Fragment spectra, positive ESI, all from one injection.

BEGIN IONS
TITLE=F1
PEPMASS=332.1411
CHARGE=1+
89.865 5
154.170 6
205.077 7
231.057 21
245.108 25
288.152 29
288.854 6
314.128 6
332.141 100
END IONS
Likely formula C17H18FN3O3 ([M+H]+, ion C17H19FN3O3+). Class: Quinolines and derivatives. Confidence 0.98. Elutes at 8.0 min.
Peaks:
332.141 C17H19FN3O3+ (precursor)
288.152 C16H19FN3O+ (loss of CO2)
231.057 C12H8FN2O2+

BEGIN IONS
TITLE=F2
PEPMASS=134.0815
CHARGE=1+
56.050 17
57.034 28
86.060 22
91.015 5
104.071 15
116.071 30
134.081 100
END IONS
Likely formula C5H11NO3 ([M+H]+, ion C5H12NO3+). Confidence 0.94. Elutes at 8.0 min.
Candidates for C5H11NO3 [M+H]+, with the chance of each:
[4-(hydroxymethyl)-1,3-oxazolidin-4-yl]methanol, OCC1(CO)COCN1, p=0.30
6-amino-1,3-dioxepan-5-ol, NC1COCOCC1O, p=0.05
other, p=0.65
Peaks:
134.081 C5H12NO3+ (precursor)
116.071 C5H10NO2+ (loss of H2O)
104.071 C4H10NO2+ (loss of CH2O)
86.060 C4H8NO+ (loss of CH4O2)
57.034 C3H5O+ (loss of C2H7NO2)
56.050 C3H6N+ (loss of C2H6O3)

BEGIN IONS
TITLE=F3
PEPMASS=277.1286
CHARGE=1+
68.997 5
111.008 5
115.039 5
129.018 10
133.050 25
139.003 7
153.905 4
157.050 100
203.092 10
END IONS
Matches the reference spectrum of Triethyl citrate. Formula C12H20O7, ion [M+H]+, structure CCOC(=O)CC(O)(CC(=O)OCC)C(=O)OCC. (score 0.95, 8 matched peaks). Elutes at 8.0 min.
Peaks:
203.092 C9H15O5+ (loss of C3H6O2)
157.050 C7H9O4+
133.050 C5H9O4+
129.018 C5H5O4+
115.039 C5H7O3+
111.008 C5H3O3+
68.997 C3HO2+

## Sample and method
Sample origin: Mus musculus
MS platform: Q Exactive
Sample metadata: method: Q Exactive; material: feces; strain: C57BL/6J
Project: Hyperglycemic Gut Antibiotic Resilience
